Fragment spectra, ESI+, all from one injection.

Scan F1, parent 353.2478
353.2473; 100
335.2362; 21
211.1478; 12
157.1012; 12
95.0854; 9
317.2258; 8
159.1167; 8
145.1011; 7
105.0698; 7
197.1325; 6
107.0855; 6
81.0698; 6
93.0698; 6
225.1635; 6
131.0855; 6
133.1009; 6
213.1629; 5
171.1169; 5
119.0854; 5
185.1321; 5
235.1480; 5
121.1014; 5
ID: Composition C24H33O2+; not identified further. Class: Steroids and steroid derivatives. Estimated probability 0.99. Eluted at 3.9 min.
Peak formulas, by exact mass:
81.0698 = C6H9+
93.0698 = C7H9+
95.0854 = C7H11+
105.0698 = C8H9+
107.0855 = C8H11+
119.0854 = C9H11+
121.1014 = C9H13+
131.0855 = C10H11+
133.1009 = C10H13+
145.1011 = C11H13+
157.1012 = C12H13+
159.1167 = C12H15+
171.1169 = C13H15+
185.1321 = C14H17+
197.1325 = C15H17+
211.1478 = C16H19+
213.1629 = C16H21+
225.1635 = C17H21+
235.1480 = C18H19+
317.2258 = C24H29+
335.2362 = C24H31O+
353.2473 = C24H33O2+ precursor

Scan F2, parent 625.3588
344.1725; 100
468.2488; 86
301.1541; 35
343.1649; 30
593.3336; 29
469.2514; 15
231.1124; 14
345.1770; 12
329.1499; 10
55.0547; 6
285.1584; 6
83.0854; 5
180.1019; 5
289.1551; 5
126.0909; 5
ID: C34H49N4O7+; most likely C34H48N4O7 as [M+H]+. No structure assigned. Class: Tetrapyrroles and derivatives. Estimated probability 0.98. Eluted at 3.9 min.
Peak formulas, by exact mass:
55.0547 = C4H7+
83.0854 = C6H11+
126.0909 = C7H12NO+
180.1019 = C10H14NO2+
231.1124 = C13H15N2O2+
285.1584 = C17H21N2O2+
289.1551 = C16H21N2O3+
301.1541 = C17H21N2O3+
329.1499 = C18H21N2O4+
343.1649 = C19H23N2O4+
344.1725 = C19H24N2O4+•
468.2488 = C26H34N3O5+
593.3336 = C33H45N4O6+

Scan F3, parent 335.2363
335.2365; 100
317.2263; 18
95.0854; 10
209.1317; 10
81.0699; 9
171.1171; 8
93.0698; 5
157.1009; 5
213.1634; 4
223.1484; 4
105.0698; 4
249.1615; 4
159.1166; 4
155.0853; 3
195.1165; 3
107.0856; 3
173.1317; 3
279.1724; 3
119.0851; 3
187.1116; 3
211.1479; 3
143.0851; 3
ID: Composition C24H31O+; not identified further. Estimated probability 0.97. Possibly an in-source product of F1. Eluted at 3.9 min.
Peak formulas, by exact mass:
81.0699 = C6H9+
93.0698 = C7H9+
95.0854 = C7H11+
105.0698 = C8H9+
107.0856 = C8H11+
119.0851 = C9H11+
143.0851 = C11H11+
155.0853 = C12H11+
157.1009 = C12H13+
159.1166 = C12H15+
171.1171 = C13H15+
173.1317 = C13H17+
187.1116 = C13H15O+
195.1165 = C15H15+
209.1317 = C16H17+
211.1479 = C16H19+
213.1634 = C16H21+
223.1484 = C17H19+
317.2263 = C24H29+
335.2365 = C24H31O+ precursor

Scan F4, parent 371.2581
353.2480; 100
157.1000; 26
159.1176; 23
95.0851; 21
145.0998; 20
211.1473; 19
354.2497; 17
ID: Composition C24H35O3+; not identified further. Class: Steroids and steroid derivatives. Estimated probability 1.00. Eluted at 3.6 min.
Peak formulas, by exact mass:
95.0851 = C7H11+
157.1000 = C12H13+
159.1176 = C12H15+
211.1473 = C16H19+
353.2480 = C24H33O2+

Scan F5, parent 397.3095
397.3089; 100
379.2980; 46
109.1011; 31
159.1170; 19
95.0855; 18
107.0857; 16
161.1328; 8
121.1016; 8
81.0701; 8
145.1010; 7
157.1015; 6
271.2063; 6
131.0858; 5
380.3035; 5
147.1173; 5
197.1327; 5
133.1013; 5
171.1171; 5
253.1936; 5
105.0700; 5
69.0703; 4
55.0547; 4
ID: Composition C27H41O2+; not identified further. Estimated probability 1.00. Eluted at 4.0 min.
Peak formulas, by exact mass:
55.0547 = C4H7+
69.0703 = C5H9+
81.0701 = C6H9+
95.0855 = C7H11+
105.0700 = C8H9+
107.0857 = C8H11+
109.1011 = C8H13+
121.1016 = C9H13+
131.0858 = C10H11+
133.1013 = C10H13+
145.1010 = C11H13+
147.1173 = C11H15+
157.1015 = C12H13+
159.1170 = C12H15+
161.1328 = C12H17+
171.1171 = C13H15+
197.1327 = C15H17+
379.2980 = C27H39O+
397.3089 = C27H41O2+ precursor

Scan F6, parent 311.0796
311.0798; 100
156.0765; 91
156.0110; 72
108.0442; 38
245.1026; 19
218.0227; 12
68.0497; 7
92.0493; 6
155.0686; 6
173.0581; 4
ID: Putatively Sulfadimethoxine (C12H14N4O4S, [M+H]+): COc1cc(NS(=O)(=O)c2ccc(N)cc2)nc(OC)n1 The isomer Sulfadoxine (COc1ncnc(NS(=O)(=O)c2ccc(N)cc2)c1OC) fits about as well. Eluted at 3.6 min.
Peak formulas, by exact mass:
92.0493 = C6H6N+
108.0442 = C6H6NO+
156.0110 = C6H6NO2S+
156.0765 = C6H10N3O2+
218.0227 = C6H8N3O4S+
245.1026 = C12H13N4O2+
311.0798 = C12H15N4O4S+ precursor

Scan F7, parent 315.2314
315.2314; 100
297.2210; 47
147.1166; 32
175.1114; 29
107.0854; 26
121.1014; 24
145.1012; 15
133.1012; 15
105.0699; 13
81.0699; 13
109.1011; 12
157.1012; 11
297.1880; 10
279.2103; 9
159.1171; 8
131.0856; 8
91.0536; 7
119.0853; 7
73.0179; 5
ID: Composition C21H31O2+; not identified further. Class: Steroids and steroid derivatives. Estimated probability 1.00. Eluted at 4.0 min.
Peak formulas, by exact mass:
81.0699 = C6H9+
91.0536 = C7H7+
105.0699 = C8H9+
107.0854 = C8H11+
109.1011 = C8H13+
119.0853 = C9H11+
121.1014 = C9H13+
131.0856 = C10H11+
133.1012 = C10H13+
145.1012 = C11H13+
147.1166 = C11H15+
157.1012 = C12H13+
159.1171 = C12H15+
175.1114 = C12H15O+
279.2103 = C21H27+
297.2210 = C21H29O+
315.2314 = C21H31O2+ precursor

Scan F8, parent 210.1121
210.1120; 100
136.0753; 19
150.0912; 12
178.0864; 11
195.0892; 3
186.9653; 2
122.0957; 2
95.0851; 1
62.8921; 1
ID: C11H16NO3+; most likely C11H15NO3 as [M+H]+. No structure assigned. Estimated probability 0.87. Eluted at 3.4 min.
Peak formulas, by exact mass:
95.0851 = C7H11+
122.0957 = C8H12N+
136.0753 = C8H10NO+
150.0912 = C9H12NO+
178.0864 = C10H12NO2+
195.0892 = C10H13NO3+•
210.1120 = C11H16NO3+ precursor

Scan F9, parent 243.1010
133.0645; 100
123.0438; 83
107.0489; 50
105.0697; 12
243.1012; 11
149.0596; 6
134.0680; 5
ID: C15H14O3, seen as [M+H]+. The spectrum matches Equol, Oc1ccc(C2COc3cc(O)ccc3C2)cc1 (MSI level 2). Belongs to Isoflavonoids. Eluted at 4.2 min.
Peak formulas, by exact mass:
105.0697 = C8H9+
107.0489 = C7H7O+ hydroxybenzyl
123.0438 = C7H7O2+
133.0645 = C9H9O+
149.0596 = C9H9O2+
243.1012 = C15H15O3+ precursor

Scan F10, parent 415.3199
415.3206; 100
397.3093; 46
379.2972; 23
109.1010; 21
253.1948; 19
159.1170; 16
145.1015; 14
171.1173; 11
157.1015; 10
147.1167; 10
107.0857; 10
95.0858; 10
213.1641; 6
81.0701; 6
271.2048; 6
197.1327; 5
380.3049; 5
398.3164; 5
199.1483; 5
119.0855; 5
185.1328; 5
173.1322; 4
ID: Composition C27H43O3+; not identified further. Class: Steroids and steroid derivatives. Estimated probability 1.00. Eluted at 4.0 min.
Peak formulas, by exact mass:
81.0701 = C6H9+
95.0858 = C7H11+
107.0857 = C8H11+
109.1010 = C8H13+
119.0855 = C9H11+
145.1015 = C11H13+
147.1167 = C11H15+
157.1015 = C12H13+
159.1170 = C12H15+
171.1173 = C13H15+
173.1322 = C13H17+
185.1328 = C14H17+
197.1327 = C15H17+
199.1483 = C15H19+
213.1641 = C16H21+
253.1948 = C19H25+
271.2048 = C19H27O+
397.3093 = C27H41O2+
398.3164 = C27H42O2+•
415.3206 = C27H43O3+ precursor

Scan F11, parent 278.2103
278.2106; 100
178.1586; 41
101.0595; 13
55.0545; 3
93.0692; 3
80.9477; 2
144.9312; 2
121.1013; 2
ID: Composition C17H28NO2+; not identified further. Estimated probability 1.00. Eluted at 3.5 min.
Peak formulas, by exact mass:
55.0545 = C4H7+
93.0692 = C7H9+
101.0595 = C5H9O2+
121.1013 = C9H13+
178.1586 = C12H20N+
278.2106 = C17H28NO2+ precursor

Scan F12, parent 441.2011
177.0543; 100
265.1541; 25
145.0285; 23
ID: Formula C24H28N2O6, ion [M+H]+. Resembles Diferuloyl putrescine (COc1cc(C=CC(=O)NCCCCNC(=O)C=Cc2ccc(O)c(OC)c2)ccc1O) but not peak for peak; possibly an isomer. Belongs to Benzenoids > Phenols. Eluted at 3.8 min.
Peak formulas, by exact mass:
145.0285 = C9H5O2+
177.0543 = C10H9O3+
265.1541 = C14H21N2O3+

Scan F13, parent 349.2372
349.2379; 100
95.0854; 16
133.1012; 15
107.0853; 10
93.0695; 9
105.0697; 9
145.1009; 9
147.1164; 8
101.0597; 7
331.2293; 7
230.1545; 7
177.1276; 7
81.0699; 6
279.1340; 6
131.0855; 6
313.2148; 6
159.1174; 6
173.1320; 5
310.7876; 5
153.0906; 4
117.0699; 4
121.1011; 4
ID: Composition C21H33O4+; not identified further. Class: Steroids and steroid derivatives. Estimated probability 1.00. Eluted at 3.5 min.
Peak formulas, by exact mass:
81.0699 = C6H9+
93.0695 = C7H9+
95.0854 = C7H11+
101.0597 = C5H9O2+
105.0697 = C8H9+
107.0853 = C8H11+
117.0699 = C9H9+
121.1011 = C9H13+
131.0855 = C10H11+
133.1012 = C10H13+
145.1009 = C11H13+
147.1164 = C11H15+
153.0906 = C9H13O2+
159.1174 = C12H15+
173.1320 = C13H17+
177.1276 = C12H17O+
313.2148 = C21H29O2+
349.2379 = C21H33O4+ precursor

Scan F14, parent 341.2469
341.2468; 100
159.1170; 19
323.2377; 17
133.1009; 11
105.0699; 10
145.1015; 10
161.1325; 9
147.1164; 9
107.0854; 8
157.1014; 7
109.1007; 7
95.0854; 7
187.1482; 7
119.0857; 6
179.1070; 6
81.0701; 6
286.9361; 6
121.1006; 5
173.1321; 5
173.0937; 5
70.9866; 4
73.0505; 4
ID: Composition C23H33O2+; not identified further. Class: Steroids and steroid derivatives. Estimated probability 0.99. Eluted at 4.1 min.
Ranked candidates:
14% CC12CCC(O)CC1=CCC1C2CCC2(C)C(c3ccoc3)CCC12 as [M+H]+
7% CC12CCC(O)CC1=CCC1C2CCC2(C)C(C3COC(=O)C3)CCC12 as [M+H-H2O]+
5% CC(=CC(=O)O)C1CCC2C3CC=C4CC(O)CCC4(C)C3CCC12C as [M+H-H2O]+
4% CC12CCCC=C1C=CC1C2CCC2(C)C(CCC(=O)O)C3CC3C12 as [M+H]+
70% not listed
Peak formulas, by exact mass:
81.0701 = C6H9+
95.0854 = C7H11+
105.0699 = C8H9+
107.0854 = C8H11+
109.1007 = C8H13+
119.0857 = C9H11+
121.1006 = C9H13+
133.1009 = C10H13+
145.1015 = C11H13+
147.1164 = C11H15+
157.1014 = C12H13+
159.1170 = C12H15+
161.1325 = C12H17+
173.1321 = C13H17+
179.1070 = C11H15O2+
187.1482 = C14H19+
341.2468 = C23H33O2+ precursor

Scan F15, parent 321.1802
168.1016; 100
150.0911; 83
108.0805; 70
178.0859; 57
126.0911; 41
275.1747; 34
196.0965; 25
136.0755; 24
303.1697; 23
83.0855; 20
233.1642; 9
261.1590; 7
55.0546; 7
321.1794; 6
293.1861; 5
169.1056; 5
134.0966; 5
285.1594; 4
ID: C17H25N2O4+; most likely C17H24N2O4 as [M+H]+. No structure assigned. Estimated probability 0.92. Eluted at 3.6 min.
Peak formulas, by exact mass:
55.0546 = C4H7+
83.0855 = C6H11+
108.0805 = C7H10N+
126.0911 = C7H12NO+
134.0966 = C9H12N+
136.0755 = C8H10NO+
150.0911 = C9H12NO+
168.1016 = C9H14NO2+
178.0859 = C10H12NO2+
196.0965 = C10H14NO3+
233.1642 = C14H21N2O+
261.1590 = C15H21N2O2+
275.1747 = C16H23N2O2+
285.1594 = C17H21N2O2+
293.1861 = C16H25N2O3+
303.1697 = C17H23N2O3+
321.1794 = C17H25N2O4+ precursor

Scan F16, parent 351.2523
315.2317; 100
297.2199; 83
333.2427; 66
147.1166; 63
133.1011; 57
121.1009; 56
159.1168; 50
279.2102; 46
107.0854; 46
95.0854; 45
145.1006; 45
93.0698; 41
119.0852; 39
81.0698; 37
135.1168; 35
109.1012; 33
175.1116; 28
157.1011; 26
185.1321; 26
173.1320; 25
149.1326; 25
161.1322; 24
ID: C21H35O4+; most likely C21H34O4 as [M+H]+. No structure assigned. Class: Steroids and steroid derivatives. Estimated probability 0.95. Eluted at 4.0 min.
Ranked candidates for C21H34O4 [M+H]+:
30% 3alpha,20alpha,21-Trihydroxy-5beta-pregnane-11-one, CC12CC(=O)C3C(CCC4CC(O)CCC43C)C1CCC2C(O)CO
7% Pregnanetriolone, CC(O)C1(O)CCC2C3CCC4CC(O)CCC4(C)C3C(=O)CC21C
63% not listed
Peak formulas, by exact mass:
81.0698 = C6H9+
93.0698 = C7H9+
95.0854 = C7H11+
107.0854 = C8H11+
109.1012 = C8H13+
119.0852 = C9H11+
121.1009 = C9H13+
133.1011 = C10H13+
135.1168 = C10H15+
145.1006 = C11H13+
147.1166 = C11H15+
149.1326 = C11H17+
157.1011 = C12H13+
159.1168 = C12H15+
161.1322 = C12H17+
173.1320 = C13H17+
175.1116 = C12H15O+
185.1321 = C14H17+
279.2102 = C21H27+
297.2199 = C21H29O+
315.2317 = C21H31O2+
333.2427 = C21H33O3+

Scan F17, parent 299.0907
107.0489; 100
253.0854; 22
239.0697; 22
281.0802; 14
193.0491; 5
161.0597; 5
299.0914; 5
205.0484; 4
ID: Composition C17H15O5+; not identified further. Estimated probability 1.00. Eluted at 3.5 min.
Peak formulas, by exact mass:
107.0489 = C7H7O+
161.0597 = C10H9O2+
193.0491 = C10H9O4+
205.0484 = C11H9O4+
239.0697 = C15H11O3+
253.0854 = C16H13O3+
281.0802 = C17H13O4+
299.0914 = C17H15O5+ precursor

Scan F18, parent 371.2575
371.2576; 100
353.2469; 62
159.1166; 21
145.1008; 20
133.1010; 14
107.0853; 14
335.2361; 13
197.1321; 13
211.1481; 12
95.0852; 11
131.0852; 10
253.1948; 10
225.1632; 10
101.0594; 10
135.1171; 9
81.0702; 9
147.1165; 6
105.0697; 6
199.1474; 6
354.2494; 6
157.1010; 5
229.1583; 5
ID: Composition C24H35O3+; not identified further. Class: Steroids and steroid derivatives. Estimated probability 1.00. Eluted at 4.2 min.
Peak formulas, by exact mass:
81.0702 = C6H9+
95.0852 = C7H11+
101.0594 = C5H9O2+
105.0697 = C8H9+
107.0853 = C8H11+
131.0852 = C10H11+
133.1010 = C10H13+
135.1171 = C10H15+
145.1008 = C11H13+
147.1165 = C11H15+
157.1010 = C12H13+
159.1166 = C12H15+
197.1321 = C15H17+
199.1474 = C15H19+
211.1481 = C16H19+
225.1632 = C17H21+
229.1583 = C16H21O+
253.1948 = C19H25+
335.2361 = C24H31O+
353.2469 = C24H33O2+
371.2576 = C24H35O3+ precursor

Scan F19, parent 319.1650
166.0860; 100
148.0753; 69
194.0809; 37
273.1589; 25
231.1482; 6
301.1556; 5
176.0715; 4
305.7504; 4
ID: C17H23N2O4+; most likely C17H22N2O4 as [M+H]+. No structure assigned. Estimated probability 0.95. Eluted at 3.5 min.
Peak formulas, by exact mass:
148.0753 = C9H10NO+
166.0860 = C9H12NO2+
194.0809 = C10H12NO3+
231.1482 = C14H19N2O+
273.1589 = C16H21N2O2+

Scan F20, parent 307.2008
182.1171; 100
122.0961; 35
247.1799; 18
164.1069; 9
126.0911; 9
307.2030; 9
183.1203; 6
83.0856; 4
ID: Tentative composition C17H27N2O3+. Estimated probability 0.51. Eluted at 4.1 min.
Peak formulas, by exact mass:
83.0856 = C6H11+
122.0961 = C8H12N+
126.0911 = C7H12NO+
164.1069 = C10H14NO+
182.1171 = C10H16NO2+
247.1799 = C15H23N2O+
307.2030 = C17H27N2O3+ precursor

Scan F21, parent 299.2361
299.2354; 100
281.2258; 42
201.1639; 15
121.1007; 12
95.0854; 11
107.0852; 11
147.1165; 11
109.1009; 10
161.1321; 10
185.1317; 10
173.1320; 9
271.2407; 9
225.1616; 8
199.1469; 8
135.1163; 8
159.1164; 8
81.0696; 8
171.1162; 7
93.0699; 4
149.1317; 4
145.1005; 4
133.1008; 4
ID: Composition C21H31O+; not identified further. Class: Steroids and steroid derivatives. Estimated probability 1.00. Eluted at 4.0 min.
Peak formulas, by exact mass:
81.0696 = C6H9+
93.0699 = C7H9+
95.0854 = C7H11+
107.0852 = C8H11+
109.1009 = C8H13+
121.1007 = C9H13+
133.1008 = C10H13+
135.1163 = C10H15+
145.1005 = C11H13+
147.1165 = C11H15+
149.1317 = C11H17+
159.1164 = C12H15+
161.1321 = C12H17+
171.1162 = C13H15+
173.1320 = C13H17+
185.1317 = C14H17+
199.1469 = C15H19+
201.1639 = C15H21+
271.2407 = C20H31+
281.2258 = C21H29+
299.2354 = C21H31O+ precursor

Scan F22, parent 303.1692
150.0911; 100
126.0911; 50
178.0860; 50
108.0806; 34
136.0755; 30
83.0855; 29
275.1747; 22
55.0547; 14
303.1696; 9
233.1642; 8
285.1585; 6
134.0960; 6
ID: Composition C17H23N2O3+; not identified further. Estimated probability 0.99. Eluted at 3.7 min.
Peak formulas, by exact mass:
55.0547 = C4H7+
83.0855 = C6H11+
108.0806 = C7H10N+
126.0911 = C7H12NO+
134.0960 = C9H12N+
136.0755 = C8H10NO+
150.0911 = C9H12NO+
178.0860 = C10H12NO2+
233.1642 = C14H21N2O+
275.1747 = C16H23N2O2+
285.1585 = C17H21N2O2+
303.1696 = C17H23N2O3+ precursor

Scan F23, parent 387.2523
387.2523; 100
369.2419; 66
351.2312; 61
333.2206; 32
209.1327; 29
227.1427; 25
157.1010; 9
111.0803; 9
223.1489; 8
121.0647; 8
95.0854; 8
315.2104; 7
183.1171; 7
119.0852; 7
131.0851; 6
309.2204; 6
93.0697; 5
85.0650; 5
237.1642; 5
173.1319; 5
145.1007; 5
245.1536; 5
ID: Composition C24H35O4+; not identified further. Class: Steroids and steroid derivatives. Estimated probability 1.00. Eluted at 4.0 min.
Peak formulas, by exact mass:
85.0650 = C5H9O+
93.0697 = C7H9+
95.0854 = C7H11+
111.0803 = C7H11O+
119.0852 = C9H11+
121.0647 = C8H9O+
131.0851 = C10H11+
145.1007 = C11H13+
157.1010 = C12H13+
173.1319 = C13H17+
183.1171 = C14H15+
209.1327 = C16H17+
227.1427 = C16H19O+
237.1642 = C18H21+
245.1536 = C16H21O2+
309.2204 = C22H29O+
315.2104 = C24H27+
333.2206 = C24H29O+
351.2312 = C24H31O2+
369.2419 = C24H33O3+
387.2523 = C24H35O4+ precursor

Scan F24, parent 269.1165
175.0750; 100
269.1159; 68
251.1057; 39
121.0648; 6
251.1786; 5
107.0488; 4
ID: Composition C17H17O3+; not identified further. Estimated probability 1.00. Eluted at 4.1 min.
Peak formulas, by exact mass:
107.0488 = C7H7O+
121.0648 = C8H9O+
175.0750 = C11H11O2+
251.1057 = C17H15O2+
269.1159 = C17H17O3+ precursor

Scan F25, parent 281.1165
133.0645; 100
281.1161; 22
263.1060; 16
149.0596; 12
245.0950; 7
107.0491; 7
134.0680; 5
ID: Composition C18H17O3+; not identified further. Class: Furanoid lignans. Estimated probability 0.98. Eluted at 3.6 min.
Ranked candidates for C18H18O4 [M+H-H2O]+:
30% Enterolactone, O=C1OCC(Cc2cccc(O)c2)C1Cc1cccc(O)c1
70% not listed
Peak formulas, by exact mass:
107.0491 = C7H7O+
133.0645 = C9H9O+
149.0596 = C9H9O2+
245.0950 = C18H13O+
263.1060 = C18H15O2+
281.1161 = C18H17O3+ precursor

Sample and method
Sample origin: Rattus
MS platform: Q Exactive
Preparation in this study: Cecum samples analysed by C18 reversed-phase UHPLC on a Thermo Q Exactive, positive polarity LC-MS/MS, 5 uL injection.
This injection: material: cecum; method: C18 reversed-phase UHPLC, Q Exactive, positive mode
Study: SEED - Rat Cecum
Accession: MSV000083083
